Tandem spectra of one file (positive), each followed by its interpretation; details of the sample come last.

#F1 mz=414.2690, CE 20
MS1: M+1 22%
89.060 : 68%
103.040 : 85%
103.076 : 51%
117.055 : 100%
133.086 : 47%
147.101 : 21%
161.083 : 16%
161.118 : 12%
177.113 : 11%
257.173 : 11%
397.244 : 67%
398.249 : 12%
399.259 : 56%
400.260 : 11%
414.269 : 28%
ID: C18H40NO9+; most likely C18H36O9 as [M+NH4]+. No structure assigned. Class: Carboxylic acids and derivatives. Observed at 153 s.
Candidates for C18H36O9 [M+NH4]+, with the chance of each: COC(=O)COCCOCCOCCOCCOCCOCCOC(C)C: 0.38 | CC(C)(C)OC(=O)COCCOCCOCCOCCOCCOCCO: 0.06 | none of these: 0.56
Peaks: 89.060 C4H9O2+ | 103.040 C4H7O3+ | 103.076 C5H11O2+ | 117.055 C5H9O3+ | 133.086 C6H13O3+ | 147.101 C7H15O3+ | 161.118 C8H17O3+ | 177.113 C8H17O4+ | 397.244 C18H37O9+ | 414.269 C18H40NO9+ precursor

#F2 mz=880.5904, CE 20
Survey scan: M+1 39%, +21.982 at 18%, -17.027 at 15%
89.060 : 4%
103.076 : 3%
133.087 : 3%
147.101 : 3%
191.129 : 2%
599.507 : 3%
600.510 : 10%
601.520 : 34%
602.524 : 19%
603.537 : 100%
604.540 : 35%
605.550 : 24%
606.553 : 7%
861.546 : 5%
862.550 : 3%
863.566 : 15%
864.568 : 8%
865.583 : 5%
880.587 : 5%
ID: Level 4: C45H87NO13P+. Observed at 166 s.
Peaks: 600.510 C35H71NO4P+ | 601.520 C39H69O4+ | 603.537 C39H71O4+ | 605.550 C39H73O4+ | 863.566 C45H84O13P+ | 864.568 C44H83NO13P+ | 880.587 C45H87NO13P+ precursor

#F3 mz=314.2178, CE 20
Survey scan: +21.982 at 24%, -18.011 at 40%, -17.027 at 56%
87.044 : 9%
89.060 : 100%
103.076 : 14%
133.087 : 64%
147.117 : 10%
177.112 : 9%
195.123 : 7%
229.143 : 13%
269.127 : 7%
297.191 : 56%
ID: C13H32NO7+; most likely C13H28O7 as [M+NH4]+. No structure assigned. Class: Organooxygen compounds. Observed at 150 s.
Candidates for C13H28O7 [M+NH4]+, with the chance of each: hexaethylene glycol monomethyl ether, COCCOCCOCCOCCOCCOCCO: 0.30 | OCCCOCCOCCOCCOCCOCCO: 0.25 | CC(O)COCCOCCOCCOCCOCCO: 0.07 | none of these: 0.38
Peaks: 87.044 C4H7O2+ | 89.060 C4H9O2+ | 103.076 C5H11O2+ | 133.087 C6H13O3+ | 147.117 C11H15+ | 195.123 C8H19O5+ | 229.143 C12H21O4+ | 297.191 C13H29O7+

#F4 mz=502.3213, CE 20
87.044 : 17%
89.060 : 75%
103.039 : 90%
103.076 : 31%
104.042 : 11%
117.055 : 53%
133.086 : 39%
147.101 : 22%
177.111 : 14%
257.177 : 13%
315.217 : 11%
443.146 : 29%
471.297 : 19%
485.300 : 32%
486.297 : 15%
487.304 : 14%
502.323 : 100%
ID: C22H48NO11+; most likely C22H44O11 as [M+NH4]+. No structure assigned. Class: Carboxylic acids and derivatives. Observed at 154 s.
Candidates for C22H44O11 [M+NH4]+, with the chance of each: COC(=O)COCCOCCOCCOCCOCCOCCOCCOCCOC(C)C: 0.27 | CC(C)(C)OC(=O)COCCOCCOCCOCCOCCOCCOCCOCCO: 0.11 | COCCOCCOCCOCCOCCOCCOCCOCCOCC(=O)OC(C)C (in silico): 0.06 | none of these: 0.56
Peaks: 87.044 C4H7O2+ | 89.060 C4H9O2+ | 103.039 C4H7O3+ | 103.076 C5H11O2+ | 117.055 C5H9O3+ | 133.086 C6H13O3+ | 147.101 C7H15O3+ | 257.177 C14H25O4+ | 485.300 C22H45O11+ | 502.323 C22H48NO11+ precursor

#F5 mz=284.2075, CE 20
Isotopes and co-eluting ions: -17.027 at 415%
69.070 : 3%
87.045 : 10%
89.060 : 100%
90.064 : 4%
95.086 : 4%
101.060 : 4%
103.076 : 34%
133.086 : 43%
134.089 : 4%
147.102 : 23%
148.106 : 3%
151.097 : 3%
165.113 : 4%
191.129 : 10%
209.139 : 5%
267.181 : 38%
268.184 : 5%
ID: C12H30NO6+; most likely C12H26O6 as [M+NH4]+. No structure assigned. Class: Organooxygen compounds. Observed at 146 s.
Candidates for C12H26O6 [M+NH4]+, with the chance of each: CC(CO)OCC(C)OCCOCCOCCO (in silico): 0.05 | CC(O)COC(C)COCCOCCOCCO (in silico): 0.05 | COCCOCCOCCOCCOC(C)CO: 0.03 | none of these: 0.87
Peaks: 87.045 C4H7O2+ | 89.060 C4H9O2+ | 103.076 C5H11O2+ | 133.086 C6H13O3+ | 147.102 C7H15O3+ | 191.129 C9H19O4+ | 209.139 C9H21O5+ | 267.181 C12H27O6+

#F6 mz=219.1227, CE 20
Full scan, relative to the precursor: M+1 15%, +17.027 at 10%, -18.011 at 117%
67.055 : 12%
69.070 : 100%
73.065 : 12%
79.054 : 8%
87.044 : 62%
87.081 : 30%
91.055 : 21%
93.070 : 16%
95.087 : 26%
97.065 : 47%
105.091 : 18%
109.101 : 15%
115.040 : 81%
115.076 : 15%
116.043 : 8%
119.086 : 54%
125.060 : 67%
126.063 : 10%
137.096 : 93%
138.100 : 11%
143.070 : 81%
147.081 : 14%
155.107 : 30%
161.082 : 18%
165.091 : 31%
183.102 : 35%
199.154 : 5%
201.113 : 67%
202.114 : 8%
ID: C10H19O5+; most likely C10H18O5 as [M+H]+. No structure assigned. Class: Hydroxy acids and derivatives. Observed at 160 s.
Peaks: 67.055 C5H7+ | 69.070 C5H9+ | 73.065 C4H9O+ | 79.054 C6H7+ | 87.044 C4H7O2+ | 87.081 C5H11O+ | 91.055 C7H7+ | 93.070 C7H9+ | 95.087 C7H11+ | 97.065 C6H9O+ | 105.091 C5H13O2+ | 109.101 C8H13+ | 115.040 C5H7O3+ | 115.076 C6H11O2+ | 119.086 C9H11+ | 125.060 C7H9O2+ | 137.096 C9H13O+ | 143.070 C7H11O3+ | 147.081 C10H11O+ | 155.107 C9H15O2+ | 161.082 C7H13O4+ | 165.091 C10H13O2+ | 183.102 C10H15O3+ | 201.113 C10H17O4+

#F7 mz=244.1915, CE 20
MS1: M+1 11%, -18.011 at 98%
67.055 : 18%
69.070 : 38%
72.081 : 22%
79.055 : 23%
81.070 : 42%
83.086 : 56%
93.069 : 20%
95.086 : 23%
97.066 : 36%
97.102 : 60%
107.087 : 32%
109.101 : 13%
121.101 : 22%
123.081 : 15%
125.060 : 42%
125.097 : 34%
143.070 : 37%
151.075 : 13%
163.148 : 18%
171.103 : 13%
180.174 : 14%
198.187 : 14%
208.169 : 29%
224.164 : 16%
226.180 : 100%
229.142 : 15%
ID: Ion formula C13H26NO3+; adduct and structure open. Observed at 165 s.
Peaks: 67.055 C5H7+ | 69.070 C5H9+ | 72.081 C4H10N+ | 79.055 C6H7+ | 81.070 C6H9+ | 83.086 C6H11+ | 93.069 C7H9+ | 95.086 C7H11+ | 97.066 C6H9O+ | 97.102 C7H13+ | 107.087 C8H11+ | 109.101 C8H13+ | 121.101 C9H13+ | 123.081 C8H11O+ | 125.060 C7H9O2+ | 125.097 C8H13O+ | 143.070 C7H11O3+ | 163.148 C12H19+ | 171.103 C9H15O3+ | 180.174 C12H22N+ | 198.187 C12H24NO+ | 208.169 C13H22NO+ | 226.180 C13H24NO2+

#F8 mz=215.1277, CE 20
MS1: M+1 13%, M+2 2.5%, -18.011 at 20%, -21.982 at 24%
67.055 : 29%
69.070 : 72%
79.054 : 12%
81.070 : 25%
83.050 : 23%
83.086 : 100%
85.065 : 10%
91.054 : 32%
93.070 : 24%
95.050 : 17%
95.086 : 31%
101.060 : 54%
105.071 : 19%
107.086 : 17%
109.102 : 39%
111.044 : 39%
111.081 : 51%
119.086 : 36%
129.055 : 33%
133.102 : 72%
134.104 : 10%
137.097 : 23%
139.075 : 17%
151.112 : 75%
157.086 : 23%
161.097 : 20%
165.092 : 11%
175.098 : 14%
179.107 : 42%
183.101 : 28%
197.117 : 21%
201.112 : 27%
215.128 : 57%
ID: Ion formula C11H19O4+; adduct and structure open. Observed at 148 s.
Peaks: 67.055 C5H7+ | 69.070 C5H9+ | 79.054 C6H7+ | 81.070 C6H9+ | 83.050 C5H7O+ | 83.086 C6H11+ | 85.065 C5H9O+ | 91.054 C7H7+ | 93.070 C7H9+ | 95.050 C6H7O+ | 95.086 C7H11+ | 101.060 C5H9O2+ | 105.071 C8H9+ | 107.086 C8H11+ | 109.102 C8H13+ | 111.044 C6H7O2+ | 111.081 C7H11O+ | 119.086 C9H11+ | 129.055 C6H9O3+ | 133.102 C10H13+ | 137.097 C9H13O+ | 139.075 C8H11O2+ | 151.112 C10H15O+ | 157.086 C8H13O3+ | 161.097 C11H13O+ | 165.092 C10H13O2+ | 175.098 C8H15O4+ | 179.107 C11H15O2+ | 183.101 C10H15O3+ | 197.117 C11H17O3+ | 201.112 C10H17O4+ | 215.128 C11H19O4+ precursor

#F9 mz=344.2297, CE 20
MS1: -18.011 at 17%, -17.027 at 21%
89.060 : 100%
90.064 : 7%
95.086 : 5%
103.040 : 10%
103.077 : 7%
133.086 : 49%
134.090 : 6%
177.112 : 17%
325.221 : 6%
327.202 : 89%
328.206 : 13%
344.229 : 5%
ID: [M+NH4]+ of C14H30O8: heptaethylene glycol, OCCOCCOCCOCCOCCOCCOCCO. Class: Organooxygen compounds. Observed at 159 s.
Candidates for C14H30O8 [M+NH4]+, with the chance of each: heptaethylene glycol, OCCOCCOCCOCCOCCOCCOCCO: 0.94 | none of these: 0.06
Peaks: 89.060 C4H9O2+ | 95.086 C7H11+ | 103.040 C4H7O3+ | 103.077 C5H11O2+ | 133.086 C6H13O3+ | 177.112 C8H17O4+ | 327.202 C14H31O8+ | 344.229 C14H34NO8+ precursor

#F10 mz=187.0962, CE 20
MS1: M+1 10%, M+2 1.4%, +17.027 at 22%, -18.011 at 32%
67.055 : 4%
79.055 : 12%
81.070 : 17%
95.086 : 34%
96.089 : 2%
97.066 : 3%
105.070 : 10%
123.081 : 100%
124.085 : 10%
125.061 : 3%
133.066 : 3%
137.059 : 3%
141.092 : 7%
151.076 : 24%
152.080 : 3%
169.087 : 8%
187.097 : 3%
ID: Ion formula C9H15O4+; adduct and structure open. Observed at 166 s.
Peaks: 67.055 C5H7+ | 79.055 C6H7+ | 81.070 C6H9+ | 95.086 C7H11+ | 105.070 C8H9+ | 123.081 C8H11O+ | 141.092 C8H13O2+ | 151.076 C9H11O2+ | 169.087 C9H13O3+ | 187.097 C9H15O4+ precursor

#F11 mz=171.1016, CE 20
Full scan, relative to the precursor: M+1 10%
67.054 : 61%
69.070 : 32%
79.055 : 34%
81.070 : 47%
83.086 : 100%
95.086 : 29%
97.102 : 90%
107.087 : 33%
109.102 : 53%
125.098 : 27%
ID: Ion formula C9H15O3+; adduct and structure open. Observed at 147 s.
Peaks: 67.054 C5H7+ | 69.070 C5H9+ | 79.055 C6H7+ | 81.070 C6H9+ | 83.086 C6H11+ | 95.086 C7H11+ | 97.102 C7H13+ | 107.087 C8H11+ | 109.102 C8H13+

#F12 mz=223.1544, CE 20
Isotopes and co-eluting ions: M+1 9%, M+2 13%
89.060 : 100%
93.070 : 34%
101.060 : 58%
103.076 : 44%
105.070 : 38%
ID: C10H23O5+; most likely C10H22O5 as [M+H]+. No structure assigned. Observed at 143 s.
Candidates for C10H22O5 [M+H]+, with the chance of each: Tetraglyme, COCCOCCOCCOCCOC: 0.30 | 1,2,3,4,5-pentamethoxypentane, COCC(OC)C(OC)C(COC)OC: 0.04 | none of these: 0.66
Peaks: 89.060 C4H9O2+ | 93.070 C7H9+ | 101.060 C5H9O2+ | 103.076 C5H11O2+ | 105.070 C8H9+

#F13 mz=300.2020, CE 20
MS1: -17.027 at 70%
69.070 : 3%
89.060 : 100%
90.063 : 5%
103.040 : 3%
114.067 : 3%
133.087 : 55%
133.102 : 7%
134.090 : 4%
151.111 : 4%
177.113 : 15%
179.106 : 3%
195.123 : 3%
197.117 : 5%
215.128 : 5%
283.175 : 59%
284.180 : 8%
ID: [M+NH4]+ of C12H26O7: Hexaethylene glycol, OCCOCCOCCOCCOCCOCCO. Class: Organooxygen compounds. Observed at 164 s.
Candidates for C12H26O7 [M+NH4]+, with the chance of each: Hexaethylene glycol, OCCOCCOCCOCCOCCOCCO: 0.92 | none of these: 0.08
Peaks: 89.060 C4H9O2+ | 133.087 C6H13O3+ | 133.102 C10H13+ | 151.111 C10H15O+ | 197.117 C11H17O3+ | 215.128 C11H19O4+ | 283.175 C12H27O7+

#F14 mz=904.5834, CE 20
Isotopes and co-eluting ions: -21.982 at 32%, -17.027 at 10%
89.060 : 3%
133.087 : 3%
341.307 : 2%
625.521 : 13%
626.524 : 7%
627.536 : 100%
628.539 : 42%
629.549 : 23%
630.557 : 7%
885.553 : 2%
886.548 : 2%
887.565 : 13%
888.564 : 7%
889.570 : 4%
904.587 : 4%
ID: C47H87NO13P+; most likely C47H83O13P as [M+NH4]+. No structure assigned. Class: Glycerophospholipids. Observed at 150 s.
Peaks: 627.536 C41H71O4+ | 629.549 C41H73O4+ | 630.557 C37H77NO4P+ | 887.565 C47H84O13P+ | 888.564 C46H83NO13P+ | 904.587 C47H87NO13P+ precursor

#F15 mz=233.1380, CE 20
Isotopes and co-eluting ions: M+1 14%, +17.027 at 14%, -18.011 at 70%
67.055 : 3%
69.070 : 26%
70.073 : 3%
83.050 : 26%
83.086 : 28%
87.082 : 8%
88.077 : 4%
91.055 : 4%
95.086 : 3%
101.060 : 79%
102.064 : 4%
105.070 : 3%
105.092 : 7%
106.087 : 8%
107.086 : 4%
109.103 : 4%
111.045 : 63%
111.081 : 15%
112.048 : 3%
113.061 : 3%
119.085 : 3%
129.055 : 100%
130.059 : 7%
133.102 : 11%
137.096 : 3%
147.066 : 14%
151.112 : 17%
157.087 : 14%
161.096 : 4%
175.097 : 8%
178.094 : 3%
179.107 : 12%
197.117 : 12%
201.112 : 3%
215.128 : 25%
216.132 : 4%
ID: C11H21O5+; most likely C11H20O5 as [M+H]+. No structure assigned. Observed at 151 s.
Candidates for C11H20O5 [M+H]+, with the chance of each: neopentyl glycol adipate, CC(C)(CO)COC(=O)CCCCC(=O)O: 0.11 | none of these: 0.89
Peaks: 69.070 C5H9+ | 83.050 C5H7O+ | 83.086 C6H11+ | 87.082 C5H11O+ | 101.060 C5H9O2+ | 105.092 C5H13O2+ | 111.045 C6H7O2+ | 111.081 C7H11O+ | 129.055 C6H9O3+ | 133.102 C10H13+ | 147.066 C6H11O4+ | 151.112 C10H15O+ | 157.087 C8H13O3+ | 161.096 C11H13O+ | 175.097 C8H15O4+ | 179.107 C11H15O2+ | 197.117 C11H17O3+ | 215.128 C11H19O4+

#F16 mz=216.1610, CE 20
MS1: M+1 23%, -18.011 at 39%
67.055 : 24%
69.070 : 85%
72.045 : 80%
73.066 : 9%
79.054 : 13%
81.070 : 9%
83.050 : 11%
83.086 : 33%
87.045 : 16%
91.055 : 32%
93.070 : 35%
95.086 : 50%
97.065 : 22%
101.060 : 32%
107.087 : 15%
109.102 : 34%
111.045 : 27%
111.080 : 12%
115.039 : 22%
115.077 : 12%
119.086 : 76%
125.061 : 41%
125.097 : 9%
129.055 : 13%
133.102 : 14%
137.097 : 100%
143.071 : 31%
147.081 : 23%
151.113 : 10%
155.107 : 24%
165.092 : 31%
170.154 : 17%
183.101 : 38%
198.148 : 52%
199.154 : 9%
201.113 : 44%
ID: C11H22NO3+; most likely C11H21NO3 as [M+H]+. No structure assigned. Observed at 159 s.
Candidates for C11H21NO3 [M+H]+, with the chance of each: CN(C)C(=O)CCCCCCCC(=O)O (in silico): 0.16 | none of these: 0.84
Peaks: 67.055 C5H7+ | 69.070 C5H9+ | 72.045 C3H6NO+ | 73.066 C4H9O+ | 79.054 C6H7+ | 81.070 C6H9+ | 83.050 C5H7O+ | 83.086 C6H11+ | 87.045 C4H7O2+ | 91.055 C7H7+ | 93.070 C7H9+ | 95.086 C7H11+ | 97.065 C6H9O+ | 101.060 C5H9O2+ | 107.087 C8H11+ | 109.102 C8H13+ | 111.045 C6H7O2+ | 111.080 C7H11O+ | 115.039 C5H7O3+ | 115.077 C6H11O2+ | 119.086 C9H11+ | 125.097 C8H13O+ | 129.055 C6H9O3+ | 133.102 C10H13+ | 137.097 C9H13O+ | 143.071 C7H11O3+ | 151.113 C10H15O+ | 155.107 C9H15O2+ | 170.154 C10H20NO+ | 198.148 C11H20NO2+

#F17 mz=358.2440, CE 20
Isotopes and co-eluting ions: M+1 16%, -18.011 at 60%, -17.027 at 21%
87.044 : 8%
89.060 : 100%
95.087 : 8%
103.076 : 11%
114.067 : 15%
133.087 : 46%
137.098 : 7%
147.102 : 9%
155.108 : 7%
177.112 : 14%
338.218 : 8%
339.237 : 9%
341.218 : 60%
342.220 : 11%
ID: C15H36NO8+; most likely C15H32O8 as [M+NH4]+. No structure assigned. Class: Organooxygen compounds. Observed at 149 s.
Candidates for C15H32O8 [M+NH4]+, with the chance of each: COCCOCCOCCOCCOCCOCCOCCO: 0.30 | OCCCOCCOCCOCCOCCOCCOCCO: 0.19 | CC(O)COCCOCCOCCOCCOCCOCCO: 0.17 | CC(CO)OCCOCCOCCOCCOCCOCCO (in silico): 0.03 | none of these: 0.31
Peaks: 87.044 C4H7O2+ | 89.060 C4H9O2+ | 95.087 C7H11+ | 103.076 C5H11O2+ | 133.087 C6H13O3+ | 137.098 C9H13O+ | 147.102 C7H15O3+ | 155.108 C9H15O2+ | 177.112 C8H17O4+ | 341.218 C15H33O8+

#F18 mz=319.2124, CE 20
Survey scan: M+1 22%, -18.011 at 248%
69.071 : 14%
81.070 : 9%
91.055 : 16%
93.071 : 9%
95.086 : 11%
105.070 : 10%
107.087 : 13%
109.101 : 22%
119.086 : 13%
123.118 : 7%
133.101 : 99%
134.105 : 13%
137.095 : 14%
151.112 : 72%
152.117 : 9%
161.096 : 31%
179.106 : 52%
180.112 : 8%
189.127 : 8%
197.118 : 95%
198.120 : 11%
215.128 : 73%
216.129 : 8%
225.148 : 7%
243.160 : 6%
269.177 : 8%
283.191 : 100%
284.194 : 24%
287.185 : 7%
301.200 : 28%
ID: C16H31O6+; most likely C16H30O6 as [M+H]+. No structure assigned. Observed at 160 s.
Peaks: 69.071 C5H9+ | 81.070 C6H9+ | 91.055 C7H7+ | 93.071 C7H9+ | 95.086 C7H11+ | 105.070 C8H9+ | 107.087 C8H11+ | 109.101 C8H13+ | 119.086 C9H11+ | 123.118 C9H15+ | 133.101 C10H13+ | 137.095 C9H13O+ | 151.112 C10H15O+ | 161.096 C11H13O+ | 189.127 C13H17O+ | 215.128 C11H19O4+ | 225.148 C13H21O3+ | 243.160 C13H23O4+ | 269.177 C15H25O4+ | 283.191 C16H27O4+ | 287.185 C15H27O5+ | 301.200 C16H29O5+

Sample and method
Sample origin: Homo sapiens
Instrument: Bruker Impact II QqTOF
Study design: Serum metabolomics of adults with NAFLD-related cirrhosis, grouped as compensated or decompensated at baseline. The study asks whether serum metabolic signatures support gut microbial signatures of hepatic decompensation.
Preparation in this study: Serum extracted with methanol and methyl tert-butyl ether, polar phase reconstituted in acetonitrile/water; HILIC (SeQuant ZIC-pHILIC) LC-MS/MS on Bruker Impact II QqTOF, data-dependent acquisition, positive mode.
Clinical group: decompensated NAFLD-related cirrhosis
Material: serum
Method: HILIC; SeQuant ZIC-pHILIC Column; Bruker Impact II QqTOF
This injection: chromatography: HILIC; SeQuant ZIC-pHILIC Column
Study: Cirrhosis-related metabolomics study
Repository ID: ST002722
